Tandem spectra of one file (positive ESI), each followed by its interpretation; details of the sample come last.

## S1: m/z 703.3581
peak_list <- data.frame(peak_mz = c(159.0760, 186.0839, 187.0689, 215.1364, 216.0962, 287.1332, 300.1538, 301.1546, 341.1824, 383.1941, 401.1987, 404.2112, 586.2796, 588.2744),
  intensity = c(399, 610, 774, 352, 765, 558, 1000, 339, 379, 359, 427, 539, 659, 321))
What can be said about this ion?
C29H51N8O12+; most likely C29H50N8O12 as [M+H]+. No structure assigned. Likely class: Carboxylic acids and derivatives. Confidence 0.90. RT = 3.5 min.
Assigned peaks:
159.0760 = C6H11N2O3+

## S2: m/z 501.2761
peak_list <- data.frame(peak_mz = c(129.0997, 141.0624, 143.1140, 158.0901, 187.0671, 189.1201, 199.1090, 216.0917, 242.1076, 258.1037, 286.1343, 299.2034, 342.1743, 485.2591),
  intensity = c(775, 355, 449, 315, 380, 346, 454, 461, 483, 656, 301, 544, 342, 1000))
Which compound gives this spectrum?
No confident match or formula. RT = 3.6 min

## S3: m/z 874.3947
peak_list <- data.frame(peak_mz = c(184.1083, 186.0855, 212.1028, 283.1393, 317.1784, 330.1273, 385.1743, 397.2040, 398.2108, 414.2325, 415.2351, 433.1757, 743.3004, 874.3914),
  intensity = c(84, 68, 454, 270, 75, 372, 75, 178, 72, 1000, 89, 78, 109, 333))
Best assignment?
C36H60N9O14S+; most likely C36H59N9O14S as [M+H]+. No structure assigned. Likely class: Carboxylic acids and derivatives. Confidence 0.92. RT = 4.0 min

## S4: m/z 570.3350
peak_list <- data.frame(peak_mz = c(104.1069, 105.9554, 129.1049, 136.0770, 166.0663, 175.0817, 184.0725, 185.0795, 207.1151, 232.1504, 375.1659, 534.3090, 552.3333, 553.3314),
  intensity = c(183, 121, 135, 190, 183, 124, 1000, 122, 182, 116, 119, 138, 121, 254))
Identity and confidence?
No annotation. RT = 5.2 min

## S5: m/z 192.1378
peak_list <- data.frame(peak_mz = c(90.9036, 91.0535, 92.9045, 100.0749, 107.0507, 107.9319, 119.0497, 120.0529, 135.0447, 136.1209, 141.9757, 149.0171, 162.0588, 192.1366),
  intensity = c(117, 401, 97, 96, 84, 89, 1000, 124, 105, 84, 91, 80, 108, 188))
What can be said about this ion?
Composition C12H18NO+; not identified further. Confidence 1.00. RT = 6.0 min.
Assigned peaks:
192.1366 = precursor
119.0497 = C8H7O+ (loss of C4H11N)
100.0749 = C5H10NO+ (loss of C7H8)
91.0535 = C7H7+

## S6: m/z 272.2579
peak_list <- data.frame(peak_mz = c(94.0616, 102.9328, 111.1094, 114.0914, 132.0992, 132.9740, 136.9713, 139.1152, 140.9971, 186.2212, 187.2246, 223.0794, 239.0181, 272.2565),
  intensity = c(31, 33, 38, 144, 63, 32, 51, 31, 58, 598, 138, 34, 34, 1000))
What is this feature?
Composition C16H34NO2+; not identified further. Confidence 0.94. RT = 6.3 min.
Assigned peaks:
272.2565 = precursor
186.2212 = C12H28N+ (loss of C4H6O2)
114.0914 = C6H12NO+
Structure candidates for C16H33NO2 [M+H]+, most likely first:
delmopinol, CCCC(CCC)CCCC1COCCN1CCO: 0.07
other: 0.93

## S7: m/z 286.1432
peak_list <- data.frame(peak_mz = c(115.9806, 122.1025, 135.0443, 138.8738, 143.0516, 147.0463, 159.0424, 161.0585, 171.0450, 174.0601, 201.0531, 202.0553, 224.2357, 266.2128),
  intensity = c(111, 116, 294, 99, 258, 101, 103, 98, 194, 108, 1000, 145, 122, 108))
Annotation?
Composition C17H20NO3+; not identified further. Likely class: Benzodioxoles. Confidence 1.00. RT = 7.4 min.
Assigned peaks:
201.0531 = C12H9O3+ (loss of C5H11N)
171.0450 = C11H7O2+
161.0585 = C10H9O2+
159.0424 = C10H7O2+
135.0443 = C8H7O2+

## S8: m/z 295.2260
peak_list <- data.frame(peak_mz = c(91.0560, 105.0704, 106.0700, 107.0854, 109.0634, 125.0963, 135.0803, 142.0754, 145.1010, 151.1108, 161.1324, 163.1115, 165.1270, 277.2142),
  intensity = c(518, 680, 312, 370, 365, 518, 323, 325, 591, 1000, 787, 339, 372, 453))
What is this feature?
Composition C18H31O3+; not identified further. Confidence 0.97. RT = 7.9 min.
Assigned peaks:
277.2142 = C18H29O2+ (loss of H2O)
165.1270 = C11H17O+
163.1115 = C11H15O+
161.1324 = C12H17+
151.1108 = C10H15O+
145.1010 = C11H13+
135.0803 = C9H11O+
125.0963 = C8H13O+
109.0634 = C7H9O+
107.0854 = C8H11+
105.0704 = C8H9+

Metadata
Organism or sample type: Homo sapiens
Acquired on: maXis
Preparation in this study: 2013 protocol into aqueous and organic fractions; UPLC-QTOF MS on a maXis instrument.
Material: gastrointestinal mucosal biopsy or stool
Method: aqueous extract, maXis
Title: Human dataset
MassIVE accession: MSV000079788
